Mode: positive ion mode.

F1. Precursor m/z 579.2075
# INTENSE (>20%)
167.0705 [C9H11O3+]	173.0599 [C11H9O2+]	181.0496 [C9H9O4+]
# MODERATE (5-20%)
579.2079 [precursor]	387.1443 [C21H23O7+]	233.0811 [C13H13O4+]	417.1550 [C22H25O8+]	235.0965 [C13H15O4+]	205.0860 [C12H13O3+]
# FAINT (<5%)
86.0965	168.0738	85.0286	145.0650	177.0549	70.0655
-> Composition C28H35O13+; not identified further. Likely class: Lignan glycosides. It comes off at 2.0 min.
Possible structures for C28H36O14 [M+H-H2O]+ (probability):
  COc1cc(C2OCC3(OC4OC(CO)C(O)C(O)C4O)C(c4cc(OC)c(O)c(OC)c4)OCC23)cc(OC)c1O, p=0.15
  other, p=0.85

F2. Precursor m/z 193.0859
# INTENSE (>20%)
161.0599 [C10H9O2+ loss of CH4O]	133.0648 [C9H9O+ loss of C2H4O2]	105.0700 [C8H9+ loss of C3H4O3]	193.0861 [precursor]
# MODERATE (5-20%)
135.0441 [C8H7O2+ loss of C3H6O]	115.0544 [C9H7+ loss of C2H6O3]	58.0656
# FAINT (<5%)
162.0642	143.0606	103.0542	133.1011	91.0542	134.0681	55.0184	79.0544	106.0732	147.0808	175.0755	119.0860	147.0311
-> Composition C11H13O3+; not identified further. It comes off at 2.0 min.

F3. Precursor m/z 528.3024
# INTENSE (>20%)
70.0655 [C4H8N+]	109.0285 [C6H5O2+]	86.0966 [C5H12N+]	155.0816 [C7H11N2O2+]	528.3020 [precursor]	415.2192 [C18H31N4O7+]	284.1237 [C12H18N3O5+]	151.0392 [C8H7O3+]
# MODERATE (5-20%)
183.1494 [C10H19N2O+]	205.0708 [C8H13O6+]	127.0390 [C6H7O3+]	243.1340 [C11H19N2O4+]	397.2082 [C18H29N4O6+]	211.1442 [C11H19N2O2+]	187.0722 [C7H11N2O4+]	145.0497 [C6H9O4+]	97.0285 [C5H5O2+]	99.0441 [C5H7O2+]	72.0811 [C4H10N+]	197.1288 [C10H17N2O2+]	132.1021 [C6H14NO2+]	127.0867 [C6H11N2O+]
# FAINT (<5%)
256.1288 [C11H18N3O4+]	159.0765 [C6H11N2O3+]	169.0494 [C8H9O4+]	102.0550 [C4H8NO2+]	268.1654 [C13H22N3O3+]	187.1080 [C8H15N2O3+]	177.0548 [C10H9O3+]	116.0705	369.2143	300.1544	81.0336	98.0602	302.1340	229.1545
-> Ion C24H42N5O8+, likely [M+H]+ of C24H41N5O8; structure open. It comes off at 2.0 min.

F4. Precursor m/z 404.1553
# INTENSE (>20%)
105.0336 [C7H5O+]	179.0704 [C10H11O3+]	197.0810 [C10H13O4+]
# MODERATE (5-20%)
86.0965	72.0811	167.0705 [C9H11O3+]	85.0285 [C4H5O2+]	70.0655	201.0545 [C12H9O3+]	97.0284 [C5H5O2+]
# FAINT (<5%)
207.0655 [C11H11O4+]	181.0497 [C9H9O4+]	137.0600 [C8H9O2+]	123.0440 [C7H7O2+]	180.0739	120.0806	116.0706	151.0395	107.0493	106.0369	369.1199	177.0548	74.0604	147.0444	175.0754	233.0811	131.0342
-> Composition C17H26NO10+; not identified further. Likely class: Organooxygen compounds. It comes off at 2.0 min.

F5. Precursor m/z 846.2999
# INTENSE (>20%)
205.0861 [C12H13O3+]	173.0599 [C11H9O2+]	265.1070 [C14H17O5+]	167.0704 [C9H11O3+]	217.0863 [C13H13O3+]	137.0598 [C8H9O2+]	175.0755 [C11H11O2+]	235.0966 [C13H15O4+]
# MODERATE (5-20%)
85.0285 [C4H5O2+]	177.0549 [C10H9O3+]	401.1605 [C22H25O7+]	383.1490 [C22H23O6+]	323.1275 [C20H19O4+]	127.0391 [C6H7O3+]	163.0757 [C10H11O2+]	330.1090	190.0621	151.0392 [C8H7O3+]	181.0498 [C9H9O4+]	207.0651 [C11H11O4+]	247.0953	311.1275 [C19H19O4+]	81.0336 [C5H5O+]	71.0493 [C4H7O+]	187.0753 [C12H11O2+]	145.0648 [C10H9O+]	109.0284 [C6H5O2+]	203.0699 [C12H11O3+]
# FAINT (<5%)
206.0897	97.0285 [C5H5O2+]	131.0490 [C9H7O+]	351.1234 [C21H19O5+]	291.1008 [C19H15O3+]	331.1167 [C18H19O6+]	447.3474 [C28H47O4+]	99.0442 [C5H7O2+]
-> Ion C37H52NO21+, likely [M+NH4]+ of C37H48O21; structure open. Likely class: Lignan glycosides. It comes off at 2.1 min.
Possible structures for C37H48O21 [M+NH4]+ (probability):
  COc1cc(C2OCC3C(c4cc(OC)c(OC5OC(COC(=O)CC(=O)O)C(O)C(O)C5O)c(OC)c4)OCC23)cc(OC)c1OC1OC(CO)C(O)C(O)C1O (in silico), p=0.12
  other, p=0.88

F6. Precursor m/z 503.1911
# INTENSE (>20%)
137.0598 [C8H9O2+]	175.0755 [C11H11O2+]	311.1272 [C19H19O4+]
# MODERATE (5-20%)
279.1013 [C18H15O3+]	251.1065 [C17H15O2+]	161.0598 [C10H9O2+]	187.0754 [C12H11O2+]	323.1277 [C20H19O4+]	291.1009 [C19H15O3+]	131.0493 [C9H7O+]	199.0753 [C13H11O2+]	85.0285 [C4H5O2+]
# FAINT (<5%)
86.0965	219.0808 [C16H11O+]	163.0754 [C10H11O2+]	247.0754 [C17H11O2+]	138.0632	133.0649	263.1069	312.1306	259.0747	292.1077	231.0803	280.1057	447.3480	167.0704	70.0654	149.0598	105.0700
-> Composition C26H31O10+; not identified further. It comes off at 2.1 min.

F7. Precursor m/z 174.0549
# INTENSE (>20%)
146.0601 [C9H8NO+ loss of CO]	174.0551 [precursor]	132.0445 [C8H6NO+ loss of C2H2O]
# MODERATE (5-20%)
118.0651 [C8H8N+ loss of C2O2]	147.0635
# FAINT (<5%)
128.0495 [C9H6N+ loss of CH2O2]	128.1435	91.0543	114.0551
-> Composition C10H8NO2+; not identified further. Likely class: Indoles and derivatives. It comes off at 2.1 min.

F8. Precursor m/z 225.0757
# INTENSE (>20%)
207.0653 [C11H11O4+ loss of H2O]	175.0390 [C10H7O3+ loss of CH6O2]	147.0441 [C9H7O2+ coumaroyl acylium]	119.0492 [C8H7O+]
# MODERATE (5-20%)
192.0417 [C10H8O4+•]	91.0542 [C7H7+ benzyl/tropylium]	208.0687
# FAINT (<5%)
176.0424	179.0704 [C10H11O3+ loss of CH2O2]	81.0337	157.0400	193.0483	85.0285
-> Level 2: Sinapic acid | C11H12O5 | [M+H]+ | COc1cc(C=CC(=O)O)cc(OC)c1O. Belongs to Phenylpropanoids and polyketides > Cinnamic acids and derivatives. It comes off at 2.1 min.

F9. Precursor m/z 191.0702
# INTENSE (>20%)
191.0703 [precursor]	163.0755 [C10H11O2+ loss of CO]	131.0492 [C9H7O+ loss of C2H4O2]	148.0519 [C9H8O2+•]	130.0653
# MODERATE (5-20%)
103.0543 [C8H7+ loss of C3H4O3]	176.0467 [C10H8O3+•]	144.0444	105.0700 [C8H9+ loss of C3H2O3]	118.0413 [C8H6O+•]	167.9772	173.0595 [C11H9O2+ loss of H2O]
# FAINT (<5%)
131.0854	160.0525	145.0645 [C10H9O+ loss of CH2O2]	107.0494 [C7H7O+ loss of C4H4O2]	131.0687	145.1015	133.1012	133.0650 [C9H9O+ loss of C2H2O2]	91.0541 [C7H7+]	117.0698 [C9H9+ loss of C2H2O3]	119.0492 [C8H7O+ loss of C3H4O2]	139.9822	116.9662	119.0857 [C9H11+ loss of C2O3]	121.1009	147.1166	132.0567	135.0804 [C9H11O+ loss of C2O2]	79.0544 [C6H7+]	149.0964	173.1327	164.0786	107.0856 [C8H11+ loss of C3O3]	56.9653
-> Composition C11H11O3+; not identified further. It comes off at 2.2 min.

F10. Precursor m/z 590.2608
# INTENSE (>20%)
131.0493 [C9H7O+]	163.0755 [C10H11O2+]	161.0599 [C10H9O2+]	137.0599 [C8H9O2+]	70.0655	187.0755 [C12H11O2+]
# MODERATE (5-20%)
86.0965	177.0547 [C10H9O3+]	327.1220 [C19H19O5+]	119.0492 [C8H7O+]	175.0757 [C11H11O2+]	72.0811	147.0442 [C9H7O2+]	133.0649 [C9H9O+]	179.0707 [C10H11O3+]	151.0757 [C9H11O2+]	103.0542 [C8H7+]	309.1122 [C19H17O4+]	105.0698 [C8H9+]	205.0863 [C12H13O3+]	311.1280 [C19H19O4+]	120.0808	162.0661
# FAINT (<5%)
151.0391 [C8H7O3+]	91.0543 [C7H7+]	297.1121 [C18H17O4+]	127.0392 [C6H7O3+]	231.0988	339.1231 [C20H19O5+]	132.0529	447.3455	279.1004	121.0285	217.0863	149.0600	169.1339
-> Composition C30H40NO11+; not identified further. It comes off at 2.2 min.

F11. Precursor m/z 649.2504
# INTENSE (>20%)
137.0598 [C8H9O2+]	175.0755 [C11H11O2+]	85.0285 [C4H5O2+]	71.0495 [C4H7O+]	323.1277 [C20H19O4+]	163.0755 [C10H11O2+]
# MODERATE (5-20%)
311.1272 [C19H19O4+]	291.1012 [C19H15O3+]	199.0754 [C13H11O2+]	161.0599 [C10H9O2+]	129.0547 [C6H9O3+]	279.1013 [C18H15O3+]	131.0492 [C9H7O+]	251.1068 [C17H15O2+]	187.0754 [C12H11O2+]	57.0340 [C3H5O+]	292.1083	325.1427 [C20H21O4+]	263.1067 [C18H15O2+]
# FAINT (<5%)
259.0746 [C18H11O2+]	231.0808 [C17H11O+]	147.0804 [C10H11O+]	447.3471	176.0788	138.0631	151.0755	111.0442	201.0912	308.1035	324.1312	119.0857	75.0443	167.0705	83.0493	295.1324	189.0910
-> Composition C32H41O14+; not identified further. It comes off at 2.2 min.

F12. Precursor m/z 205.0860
# INTENSE (>20%)
145.0649 [C10H9O+ loss of C2H4O2]	173.0599 [C11H9O2+ loss of CH4O]	117.0699 [C9H9+ loss of C3H4O3]	205.0858 [precursor]
# MODERATE (5-20%)
155.0605	190.0626 [C11H10O3+•]	161.0598 [C10H9O2+ loss of C2H4O]	115.0543 [C9H7+ loss of C3H6O3]	175.0754	187.0754	146.0691	174.0646
# FAINT (<5%)
145.1013	133.0650 [C9H9O+ loss of C3H4O2]	105.0701 [C8H9+]	87.0442	59.0496	131.0496 [C9H7O+ loss of C3H6O2]	101.0599	131.0857 [C10H11+ loss of C2H2O3]	159.0805	188.0714	159.1171	109.1015	121.0649 [C8H9O+ loss of C4H4O2]	91.0545 [C7H7+]	67.0547	177.0905 [C11H13O2+ loss of CO]	187.1115	169.1013
-> Level 3: related to the [M+H-H2O]+ ion of Sinapyl alcohol, COc1cc(C=CCO)cc(OC)c1O, with +C (+12.0000 Da). Ion formula C12H13O3+. The link is tentative. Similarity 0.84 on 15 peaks. It comes off at 2.3 min.

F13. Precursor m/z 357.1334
# INTENSE (>20%)
137.0598 [C8H9O2+]	307.0958 [C19H15O4+ loss of CH6O2]	203.0703 [C12H11O3+]	277.0856 [C18H13O3+ loss of C2H8O3]
# MODERATE (5-20%)
177.0547 [C10H9O3+]	321.1120 [C20H17O4+ loss of 2 H2O]	289.0854 [C19H13O3+ loss of CH8O3]	175.0755 [C11H11O2+]	327.1225 [C19H19O5+ loss of CH2O]	309.1114 [C19H17O4+ loss of CH4O2]	165.0547 [C9H9O3+]	161.0598 [C10H9O2+]	215.0703 [C13H11O3+]	339.1229 [C20H19O5+ loss of H2O]	261.0908 [C18H13O2+ loss of C2H8O4]	249.0910 [C17H13O2+]	279.1009 [C18H15O3+ loss of C2H6O3]	357.1342 [precursor]	247.0751 [C17H11O2+]	86.0965	55.0184 [C3H3O+]	219.0805 [C16H11O+]	294.0880	295.0950	153.0547 [C8H9O3+]	275.0695 [C18H11O3+ loss of C2H10O3]	267.1012 [C17H15O3+ loss of C3H6O3]	162.0676	125.0598 [C7H9O2+]	149.0598 [C9H9O2+]	278.0920	306.0878	187.0756 [C12H11O2+]	207.0651 [C11H11O4+]
# FAINT (<5%)
131.0494 [C9H7O+]	264.0777
-> Composition C20H21O6+; not identified further. It comes off at 2.3 min.

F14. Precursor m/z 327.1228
# INTENSE (>20%)
137.0598 [C8H9O2+]	277.0860 [C18H13O3+ loss of CH6O2]	203.0705 [C12H11O3+]	327.1198 [precursor]	295.0956 [C18H15O4+ loss of CH4O]	249.0916 [C17H13O2+ loss of C2H6O3]	175.0753 [C11H11O2+]	107.0492 [C7H7O+]	133.0285 [C8H5O2+]	149.0599 [C9H9O2+]	309.1102	177.0548 [C10H9O3+]	267.1010 [C17H15O3+ loss of C2H4O2]	131.0493 [C9H7O+]	161.0600 [C10H9O2+]	294.0889 [C18H14O4+•]	121.0649 [C8H9O+]	210.1496	224.0379	150.0674 [C9H10O2+•]
# MODERATE (5-20%)
265.0851 [C17H13O3+ loss of C2H6O2]	235.0756 [C16H11O2+ loss of C3H8O3]	125.0599 [C7H9O2+]	55.0184 [C3H3O+]	91.0543 [C7H7+]	153.0548 [C8H9O3+]	292.2264	133.0649 [C9H9O+]	111.0443 [C6H7O2+]	151.0398 [C8H7O3+]	171.0446 [C11H7O2+]	234.0666 [C16H10O2+•]	297.1133 [C18H17O4+ loss of CH2O]	70.0656	116.0711	93.0701 [C7H9+]
-> The ion is best explained as C19H19O5+. May be an in-source fragment of F13. It comes off at 2.3 min.

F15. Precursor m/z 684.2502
# INTENSE (>20%)
205.0861 [C12H13O3+]	173.0598 [C11H9O2+]	167.0704 [C9H11O3+]	217.0861 [C13H13O3+]	265.1069 [C14H17O5+]
# MODERATE (5-20%)
235.0965 [C13H15O4+]	85.0285 [C4H5O2+]	127.0390 [C6H7O3+]	190.0625 [C11H10O3+•]	383.1492 [C22H23O6+]	330.1096	109.0285 [C6H5O2+]	81.0337 [C5H5O+]	401.1598 [C22H25O7+]	97.0285 [C5H5O2+]	145.0649 [C10H9O+]	247.0966 [C14H15O4+]	105.0183 [C3H5O4+]	159.0289 [C6H7O5+]	145.0497 [C6H9O4+]	206.0895	203.0703 [C12H11O3+]	87.0077 [C3H3O3+]
# FAINT (<5%)
219.1017 [C13H15O3+]	69.0338 [C4H5O+]	187.0753 [C12H11O2+]	99.0441 [C5H7O2+]	351.1235 [C21H19O5+]	107.0492	331.1164	181.0496	447.3468	159.0804	315.0858	323.1276	108.0444
-> Ion C31H42NO16+, likely [M+NH4]+ of C31H38O16; structure open. Likely class: Lignan glycosides. It comes off at 2.4 min.
Possible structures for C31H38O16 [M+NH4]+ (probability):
  COc1cc(C2OCC3C(c4cc(OC)c(OC5OC(COC(=O)CC(=O)O)C(O)C(O)C5O)c(OC)c4)OCC23)cc(OC)c1O (in silico), p=0.22
  other, p=0.78

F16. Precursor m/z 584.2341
# INTENSE (>20%)
137.0598 [C8H9O2+]	163.0755 [C10H11O2+]	337.1069	201.0547 [C12H9O3+]	131.0493 [C9H7O+]	355.1182	161.0599 [C10H9O2+]	179.0703 [C10H11O3+]	162.0677 [C10H10O2+•]	207.0653 [C11H11O4+]	221.0810 [C12H13O4+]
# MODERATE (5-20%)
147.0441 [C9H7O2+]	191.0705 [C11H11O3+]	177.0547 [C10H9O3+]	325.1070	233.0807 [C13H13O4+]	205.0860 [C12H13O3+]	85.0286 [C4H5O2+]	119.0493 [C8H7O+]	133.0648 [C9H9O+]	151.0756 [C9H11O2+]	369.1335	164.0822	231.0655 [C13H11O4+]	86.0966	103.0542 [C8H7+]	127.0396 [C6H7O3+]	107.0492 [C7H7O+]	338.1106	151.0392 [C8H7O3+]	307.0957 [C19H15O4+]	247.0963 [C14H15O4+]	245.0810 [C14H13O4+]	97.0285 [C5H5O2+]	175.0392 [C10H7O3+]	70.0654
-> Ion C27H38NO13+, likely [M+NH4]+ of C27H34O13; structure open. It comes off at 2.4 min.

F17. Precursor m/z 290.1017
# INTENSE (>20%)
290.1019 [precursor]	214.0863 [C13H12NO2+ loss of C2H4O3]	230.0813 [C13H12NO3+ loss of C2H4O2]	258.0758 [C14H12NO4+ loss of CH4O]	186.0914 [C12H12NO+]	202.0863 [C12H12NO2+ loss of C3H4O3]	244.0969 [C14H14NO3+ loss of CH2O2]
# MODERATE (5-20%)
136.0619	133.0649 [C9H9O+]	184.0754 [C12H10NO+]	212.0706 [C13H10NO2+ loss of C2H6O3]	72.0810 [C4H10N+]	231.0866	215.0905	195.1010	227.1272	149.0961 [C10H13O+]	218.0821 [C12H12NO3+ loss of C3H4O2]
# FAINT (<5%)
107.0491 [C7H7O+]	81.0700 [C6H9+]	105.0698 [C8H9+]	159.0803 [C11H11O+]	95.0855	169.0859	145.1012	69.0702	259.0784	174.0553	81.0335	247.0599	246.1129	67.0546	79.0546	93.0699	137.0594	107.0851
-> Composition C15H16NO5+; not identified further. It comes off at 2.4 min.

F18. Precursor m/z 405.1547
# INTENSE (>20%)
179.0704 [C10H11O3+]	181.0496 [C9H9O4+]	147.0441 [C9H7O2+]	167.0704 [C9H11O3+]	119.0492 [C8H7O+]	161.0599 [C10H9O2+]	137.0598 [C8H9O2+]	208.0731 [C11H12O4+•]
# MODERATE (5-20%)
151.0755 [C9H11O2+]	233.0809 [C13H13O4+]	203.0704 [C12H11O3+]	151.0392 [C8H7O3+]	226.0838 [C11H14O5+•]	180.0769	177.0548 [C10H9O3+]	120.0655	133.0649 [C9H9O+]	55.0184 [C3H3O+]	225.0756 [C11H13O5+]	165.0549 [C9H9O3+]	91.0542 [C7H7+]	107.0493 [C7H7O+]	207.0650 [C11H11O4+]	387.1443 [C21H23O7+ loss of H2O]	153.0546 [C8H9O3+]	191.0703 [C11H11O3+]	175.0755 [C11H11O2+]	149.0598 [C9H9O2+]	209.0800 [C11H13O4+]	155.0704 [C8H11O3+]	105.0335 [C7H5O+]	193.0499 [C10H9O4+]	157.0651 [C11H9O+]	187.0754 [C12H11O2+]	123.0440 [C7H7O2+]	205.0860 [C12H13O3+]
-> Ion C21H25O8+, likely [M+H]+ of C21H24O8; structure open. It comes off at 2.4 min.
Possible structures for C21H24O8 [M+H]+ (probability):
  COc1cc(C=CCO)ccc1OC(CO)C(=O)c1cc(OC)c(O)c(OC)c1 (in silico), p=0.10
  Nitidanin, COc1cc(C2Oc3cc(C=CCO)cc(OC)c3OC2CO)cc(OC)c1O, p=0.07
  COc1cc(O)cc(C2OCC3(O)C(c4cc(OC)c(O)c(OC)c4)OCC23)c1, p=0.05
  other, p=0.78

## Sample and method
Source given for the study: environmental samples
Acquired on: Q Exactive
Preparation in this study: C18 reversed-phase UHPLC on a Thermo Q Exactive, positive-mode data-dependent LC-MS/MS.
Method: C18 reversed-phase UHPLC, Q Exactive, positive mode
Study: EMP 500 Metabolomics
